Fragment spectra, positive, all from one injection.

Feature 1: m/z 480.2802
81.070 6 C6H9+
91.054 4 C7H7+
107.085 7 C8H11+
109.101 44 C8H13+
121.101 5 C9H13+
123.117 6 C9H15+
127.111 5 C8H15O+
133.101 52 C10H13+
141.127 26 C9H17O+
141.908 4
151.112 35 C10H15O+
169.122 100 C10H17O2+
170.126 6
180.184 4
187.133 76 C10H19O3+
202.108 4
447.352 5
459.996 4
Assignment: C22H42NO10+; most likely C22H38O10 as [M+NH4]+. No structure assigned. tR 5.6 min.

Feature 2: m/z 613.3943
81.070 21 C6H9+
95.085 22 C7H11+
107.086 16 C8H11+
109.101 27 C8H13+
121.101 19 C9H13+
141.018 16 C6H5O4+
147.117 15 C11H15+
161.132 15 C12H17+
163.148 14 C12H19+
189.163 14 C14H21+
201.164 20 C15H21+
215.179 18 C16H23+
255.211 24 C19H27+
283.241 18 C21H31+
365.320 21
383.331 100 C27H43O+
384.333 15
401.341 39 C27H45O2+
Assignment: C33H57O10+; most likely C33H56O10 as [M+H]+. No structure assigned. Likely class: Steroids and steroid derivatives. tR 4.9 min.

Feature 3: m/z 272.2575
81.070 5 C6H9+
86.060 6 C4H8NO+
95.086 4 C7H11+
100.075 16 C5H10NO+
254.247 100 C16H32NO+
255.252 8
272.258 29 C16H34NO2+ (precursor)
Assignment: C16H34NO2+; most likely C16H33NO2 as [M+H]+. No structure assigned. tR 5.1 min.
Structure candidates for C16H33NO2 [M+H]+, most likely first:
- CCCCCCCCCCCCN1CCOC(O)C1 (in silico) (0.11)
- none of these (0.89)

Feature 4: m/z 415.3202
60.081 17
67.054 22 C5H7+
69.070 18 C5H9+
81.070 42 C6H9+
85.028 100 C4H5O2+
93.070 18 C7H9+
95.085 47 C7H11+
97.065 24 C6H9O+
107.085 30 C8H11+
109.101 40 C8H13+
119.086 27 C9H11+
121.101 23 C9H13+
123.117 19 C9H15+
133.101 17 C10H13+
147.117 23 C11H15+
161.132 21 C12H17+
203.179 35 C15H23+
415.325 38
Assignment: The ion is C27H43O3+. Likely class: Steroids and steroid derivatives. tR 4.9 min.

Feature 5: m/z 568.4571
81.070 15 C6H9+
84.081 5 C5H10N+
85.102 3
102.091 39 C5H12NO+
123.117 39 C9H15+
311.293 56 C20H39O2+
368.352 100 C23H46NO2+
369.354 15
382.958 5
450.859 5
568.457 39 C33H62NO6+ (precursor)
Assignment: C33H62NO6+; most likely C33H61NO6 as [M+H]+. No structure assigned. Likely class: Fatty Acyls. tR 7.5 min.
Structure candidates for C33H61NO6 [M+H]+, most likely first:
- CCCCCCCCCCCCCCCCCC(=O)OCCN1C(C)(C)CC(OC(=O)CCC(=O)O)CC1(C)C (in silico) (0.22)
- none of these (0.78)

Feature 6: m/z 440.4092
57.070 3
62.060 18 C2H8NO+
81.070 5 C6H9+
85.065 5 C5H9O+
87.044 4 C4H7O2+
102.091 18 C5H12NO+
123.117 4 C9H15+
184.169 3
283.263 52 C18H35O2+
284.267 5
300.290 13 C18H38NO2+
340.281 5
340.321 90 C21H42NO2+
341.324 4
440.409 100 C27H54NO3+ (precursor)
Assignment: C27H54NO3+; most likely C27H53NO3 as [M+H]+. No structure assigned. Likely class: Fatty Acyls. tR 6.8 min.
Structure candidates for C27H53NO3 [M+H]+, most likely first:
- CCCCCCCCCCCCCCCC(=O)OCCN1C(C)(C)CC(O)CC1(C)C (in silico) (0.20)
- none of these (0.80)

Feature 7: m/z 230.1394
58.066 1 C3H8N+
70.065 6 C4H8N+
107.061 3 C6H7N2+
132.066 1
148.087 19 C8H10N3+
149.072 5
149.083 3 C7H9N4+
172.087 6 C10H10N3+
184.889 12
188.092 4 C9H10N5+
188.119 4 C11H14N3+
189.077 1
189.114 24 C10H13N4+
190.095 4
190.122 1
212.119 2
213.115 4
230.141 100 C12H16N5+ (precursor)
Assignment: The ion is C12H16N5+. tR 11.8 min.

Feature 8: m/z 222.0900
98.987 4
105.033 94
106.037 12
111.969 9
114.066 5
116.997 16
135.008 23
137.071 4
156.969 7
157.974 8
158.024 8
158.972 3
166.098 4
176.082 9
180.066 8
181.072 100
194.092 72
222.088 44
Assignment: Unassigned. tR 6.5 min.

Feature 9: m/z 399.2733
69.070 26 C5H9+
81.070 100 C6H9+
85.065 65 C5H9O+
93.070 30 C7H9+
95.086 42 C7H11+
99.080 82 C6H11O+
107.085 38 C8H11+
109.101 39 C8H13+
119.085 29 C9H11+
121.101 23 C9H13+
123.117 24 C9H15+
131.085 28 C10H11+
133.101 52 C10H13+
135.117 27 C10H15+
147.117 27 C11H15+
175.111 26 C12H15O+
327.230 33
345.242 27
Assignment: Level 3: related to the [M+H]+ ion of Radiclonic acid, CCC(C)CC(C)CC(CO)CC(C)C=C(C)C=C(CC(C)C(=O)O)C(=O)O, with +O -CH2 (+1.9793 Da). 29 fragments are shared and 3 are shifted. That gives C22H38O6 ([M+H]+). The formula is firmer than the structure. tR 5.0 min.

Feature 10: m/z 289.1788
57.034 52 C3H5O+
81.070 9 C6H9+
85.065 16 C5H9O+
95.085 15 C7H11+
99.080 12 C6H11O+
113.096 21 C7H13O+
116.070 15
137.096 20 C9H13O+
149.096 11 C10H13O+
165.091 78 C10H13O2+
189.091 17 C12H13O2+
189.127 28 C13H17O+
199.112 15 C14H15O+
205.122 36 C13H17O2+
217.122 100 C14H17O2+
256.145 11 C17H20O2+•
271.170 20 C18H23O2+
289.179 19 C18H25O3+ (precursor)
Assignment: The ion is C18H25O3+. tR 5.1 min.

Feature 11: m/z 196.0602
72.937 9
113.964 50
116.997 3
121.028 100 C7H5O2+
122.032 3
131.974 29
135.008 6
136.048 3
138.066 5
149.962 6
156.970 4
172.978 4
178.086 3
Assignment: The ion is C9H10NO4+. tR 5.4 min.

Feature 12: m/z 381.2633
57.070 33 C4H9+
69.070 34 C5H9+
81.070 40 C6H9+
83.086 26 C6H11+
85.101 22 C6H13+
95.086 45 C7H11+
107.049 38 C7H7O+
109.101 29 C8H13+
113.096 24 C7H13O+
114.066 24
133.065 65 C9H9O+
145.065 33 C10H9O+
147.081 49 C10H11O+
151.039 81 C8H7O3+
159.081 32 C11H11O+
327.231 23 C22H31O2+
345.242 100 C22H33O3+
363.254 26 C22H35O4+
Assignment: The ion is C22H37O5+. Likely class: Fatty Acyls. tR 5.0 min.

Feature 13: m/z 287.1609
61.040 4
85.029 26 C4H5O2+
93.070 6 C7H9+
95.085 6 C7H11+
107.086 7 C8H11+
121.102 6 C9H13+
199.892 5
201.054 6
204.831 4
269.188 5
287.162 100 C16H24NaO3+ (precursor)
Assignment: The ion is C16H24NaO3+. Another ion of the same compound would help confirm this. tR 5.4 min.

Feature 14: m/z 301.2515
81.070 39 C6H9+
85.028 42
93.070 34 C7H9+
95.085 54 C7H11+
107.085 41 C8H11+
109.101 43 C8H13+
119.085 37 C9H11+
121.101 59 C9H13+
133.101 45 C10H13+
135.117 29 C10H15+
147.117 48 C11H15+
149.133 29 C11H17+
159.117 32 C12H15+
161.132 27 C12H17+
187.148 41 C14H19+
240.232 38
283.241 100 C21H31+
301.252 69 C21H33O+ (precursor)
Assignment: The ion is C21H33O+. Likely class: Steroids and steroid derivatives. tR 5.0 min.

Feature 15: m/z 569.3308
81.070 10
95.086 9
109.101 6 C8H13+
135.117 9 C10H15+
141.018 15 C6H5O4+
147.117 9 C11H15+
149.133 6 C11H17+
161.133 13 C12H17+
175.148 9 C13H19+
189.164 7 C14H21+
201.164 11 C15H21+
215.180 9 C16H23+
221.153 8 C14H21O2+
243.210 6 C18H27+
247.169 7 C16H23O2+
339.267 10 C24H35O+
357.279 100 C24H37O2+
358.281 11
Assignment: Putatively 23-carboxy-7-hydroxy-24-norcholan-3-yl b-D-glucopyranosiduronic acid (C30H48O10, [M+H]+): CC(CCC(=O)O)C1CCC2C3C(O)CC4CC(OC5OC(C(=O)O)C(O)C(O)C5O)CCC4(C)C3CCC12C Alternative with the same formula: CC(CCC(=O)O)C1CCC2C3CCC4CC(OC5OC(C(=O)O)C(O)C(O)C5O)CCC4(C)C3CC(O)C12C. tR 4.9 min.

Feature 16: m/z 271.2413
69.070 14 C5H9+
81.070 25 C6H9+
95.085 27 C7H11+
105.070 14 C8H9+
107.085 20 C8H11+
109.101 30 C8H13+
119.085 20 C9H11+
121.101 27 C9H13+
123.117 16 C9H15+
147.116 17 C11H15+
149.132 21 C11H17+
161.132 30 C12H17+
163.148 18 C12H19+
175.148 14 C13H19+
189.164 15 C14H21+
201.163 15 C15H21+
215.179 29 C16H23+
271.241 100 C20H31+ (precursor)
Assignment: The ion is C20H31+. tR 5.3 min.

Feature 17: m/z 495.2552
69.070 7 C5H9+
81.070 14 C6H9+
93.070 7 C7H9+
95.085 14 C7H11+
109.101 5 C8H13+
113.096 5 C7H13O+
114.066 24
121.101 12 C9H13+
123.117 5 C9H15+
137.096 5 C9H13O+
145.101 6 C11H13+
199.021 6 C6H8NaO6+
217.032 5 C6H10NaO7+
299.200 5
300.204 13
318.213 4
319.224 100 C18H32NaO3+
495.259 7 C24H40NaO9+ (precursor)
Assignment: C24H40NaO9+; most likely C24H40O9 as [M+Na]+. No structure assigned. tR 5.1 min.

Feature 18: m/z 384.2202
67.055 4
69.070 7 C5H9+
74.006 36 C2H4NS+
81.070 38 C6H9+
92.017 4 C2H6NOS+
93.070 8 C7H9+
95.085 26 C7H11+
107.085 8 C8H11+
109.101 15 C8H13+
120.011 21 C3H6NO2S+
120.996 10 C3H5O3S+
121.101 15 C9H13+
123.117 13 C9H15+
135.117 10 C10H15+
138.022 13 C3H8NO3S+
149.133 12 C11H17+
162.022 100 C5H8NO3S+
180.032 9 C5H10NO4S+
Assignment: C20H34NO4S+; most likely C20H33NO4S as [M+H]+. No structure assigned. tR 5.5 min.

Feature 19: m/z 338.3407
88.075 6 C4H10NO+
174.173 5
224.094 5
256.263 100 C16H34NO+
338.341 91 C22H44NO+ (precursor)
Assignment: The ion is C22H44NO+. tR 8.8 min.
Structure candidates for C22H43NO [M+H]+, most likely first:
- N-cyclohexylhexadecanamide, CCCCCCCCCCCCCCCC(=O)NC1CCCCC1 (0.37)
- none of these (0.63)

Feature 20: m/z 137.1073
69.045 3 C3H5N2+
82.065 1 C5H8N+
91.054 3 C7H7+
95.060 5 C5H7N2+
96.044 1
96.056 6
96.081 3 C6H10N+
97.076 6 C5H9N2+
109.076 10 C6H9N2+
110.060 2
110.071 3
110.079 1
111.055 2
119.060 2
120.056 3
120.081 1 C8H10N+
121.076 2 C7H9N2+
137.107 100 C8H13N2+ (precursor)
Assignment: The ion is C8H13N2+. tR 11.8 min.

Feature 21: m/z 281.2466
55.055 31 C4H7+
57.070 49 C4H9+
67.055 36 C5H7+
69.070 100 C5H9+
81.070 84 C6H9+
83.086 73 C6H11+
93.070 42 C7H9+
95.085 83 C7H11+
97.101 76 C7H13+
109.101 54 C8H13+
111.117 34 C8H15+
119.086 34 C9H11+
121.101 37 C9H13+
133.101 59 C10H13+
147.117 34 C11H15+
245.226 64 C18H29+
263.237 37 C18H31O+
281.247 37 C18H33O2+ (precursor)
Assignment: The ion is C18H33O2+. Likely class: Fatty Acyls. tR 5.2 min.

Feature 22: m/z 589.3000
180.102 65 C10H14NO2+
185.894 6
192.042 7
299.138 100 C17H19N2O3+
300.139 7
301.154 14 C17H21N2O3+
303.169 31 C17H23N2O3+
356.358 7
555.778 7
Assignment: C33H41N4O6+; most likely C33H40N4O6 as [M+H]+. No structure assigned. Likely class: Tetrapyrroles and derivatives. tR 6.4 min.

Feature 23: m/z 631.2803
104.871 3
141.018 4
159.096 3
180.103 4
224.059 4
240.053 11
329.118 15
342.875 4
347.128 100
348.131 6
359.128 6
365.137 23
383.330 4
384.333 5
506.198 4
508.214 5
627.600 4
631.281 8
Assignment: Unknown. tR 5.1 min.

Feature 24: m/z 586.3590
81.070 8 C6H9+
95.085 5 C7H11+
135.117 9 C10H15+
141.018 17 C6H5O4+
147.117 6 C11H15+
149.132 6 C11H17+
161.132 9 C12H17+
175.148 8 C13H19+
189.164 5 C14H21+
195.138 5 C12H19O2+
201.164 8 C15H21+
215.180 9 C16H23+
216.123 9 C10H18NO4+
247.169 6 C16H23O2+
275.200 6 C18H27O2+
339.267 8
357.279 100 C24H37O2+
358.282 12
Assignment: C30H52NO10+; most likely C30H48O10 as [M+NH4]+. No structure assigned. Likely class: Steroids and steroid derivatives. tR 4.9 min.
Structure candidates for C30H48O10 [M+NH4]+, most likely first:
- CC(CCC(=O)O)C1CCC2C3C(O)CC4CC(OC5OC(C(=O)O)C(O)C(O)C5O)CCC4(C)C3CCC12C (0.14)
- chenodeoxycholoyl-24-O-(beta-glucuronate), CC(CCC(=O)OC1OC(C(=O)O)C(O)C(O)C1O)C1CCC2C3C(O)CC4CC(O)CCC4(C)C3CCC12C (0.11)
- hyodeoxycholate 6-O-(beta-glucuronate), CC(CCC(=O)O)C1CCC2C3CC(OC4OC(C(=O)O)C(O)C(O)C4O)C4CC(O)CCC4(C)C3CCC12C (0.06)
- deoxycholic acid 3-glucuronide, CC(CCC(=O)O)C1CCC2C3CCC4CC(OC5OC(C(=O)O)C(O)C(O)C5O)CCC4(C)C3CC(O)C12C (0.05)
- none of these (0.64)

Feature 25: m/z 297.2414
55.055 22 C4H7+
61.040 79
67.055 62 C5H7+
69.070 43 C5H9+
81.070 100 C6H9+
83.086 25 C6H11+
93.070 40 C7H9+
95.085 95 C7H11+
97.101 45 C7H13+
107.085 39 C8H11+
109.101 66 C8H13+
121.101 45 C9H13+
123.117 31 C9H15+
125.097 25 C8H13O+
135.117 38 C10H15+
149.132 20 C11H17+
261.221 28 C18H29O+
279.231 80 C18H31O2+
Assignment: [M+H]+ of FA 18:2;O, C18H32O3; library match, given at the level the spectrum supports. Only the carbons, unsaturation and extra oxygens of the chain are known. tR 4.9 min.

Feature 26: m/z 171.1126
59.061 69 C2H7N2+
71.061 19 C3H7N2+
72.045 11 C3H6NO+
72.081 20 C4H10N+
85.076 14 C4H9N2+
86.096 14 C5H12N+
88.076 12 C4H10NO+
90.976 13
100.112 100 C6H14N+
101.071 20 C4H9N2O+
101.115 14
113.071 27 C5H9N2O+
114.091 25 C6H12NO+
116.070 7 C5H10NO2+
128.143 50
131.081 17 C5H11N2O2+
133.076 19
149.941 25
Assignment: The ion is C8H15N2O2+. tR 11.8 min.

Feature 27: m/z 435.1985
51.990 6
57.070 7 C4H9+
81.070 9 C6H9+
81.962 6
91.049 7
114.066 11
155.047 8 C9H8NaO+
199.021 44 C6H8NaO6+
259.167 100 C15H24NaO2+
338.148 8
435.197 13 C21H32NaO8+ (precursor)
Assignment: C21H32NaO8+; most likely C21H32O8 as [M+Na]+. No structure assigned. tR 5.4 min.

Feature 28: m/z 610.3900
69.070 4 C5H9+
81.070 5 C6H9+
85.029 4
95.085 5 C7H11+
97.065 19 C6H9O+
109.101 4 C8H13+
114.066 11
121.101 4
131.034 4
141.018 23 C6H5O4+
145.101 3
149.096 3
177.128 16 C12H17O+
381.315 27 C27H41O+
399.325 50 C27H43O2+
400.329 5
417.336 100 C27H45O3+
418.338 16
Assignment: C33H56NO9+; most likely C33H52O9 as [M+NH4]+. No structure assigned. Likely class: Steroids and steroid derivatives. tR 5.4 min.

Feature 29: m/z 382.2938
60.081 24 C3H10N+
69.070 58 C5H9+
81.070 12 C6H9+
83.086 8 C6H11+
85.028 100 C4H5O2+
95.086 11 C7H11+
97.101 4
109.101 23 C8H13+
121.101 7 C9H13+
123.117 25 C9H15+
133.101 3
139.112 6 C9H15O+
144.102 4
147.117 3
153.127 8 C10H17O+
203.179 4
255.158 3
382.296 92 C22H40NO4+ (precursor)
Assignment: The ion is C22H40NO4+. tR 5.3 min.

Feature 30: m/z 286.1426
69.070 3
81.070 6
85.028 14
135.044 16 C8H7O2+
171.044 6 C11H7O2+
173.059 3 C11H9O2+ (piece *C=CC=Cc1ccc2c(c1)OCO2)
201.054 100 C12H9O3+ (piece *C(=O)C=CC=Cc1ccc2c(c1)OCO2)
202.058 3
286.143 56 C17H20NO3+ (precursor)
Assignment: Piperine, C17H19NO3, [M+H]+, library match (level 2). SMILES C1CCCCN1C(=O)C=CC=Cc1ccc2c(c1)OCO2. Class: Alkaloids and derivatives. tR 5.3 min.

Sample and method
Organism: Homo sapiens
Mass spectrometer: Q Exactive
Preparation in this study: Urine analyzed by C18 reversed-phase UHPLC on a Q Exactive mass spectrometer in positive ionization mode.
Material: urine
Method: C18 RP-UHPLC positive mode, Q Exactive
Clinical group: type 1 diabetes
Data set: SEED Grants - - Urine
Tags: GNPS, Urine, SEED Grants, Metabolomics
MassIVE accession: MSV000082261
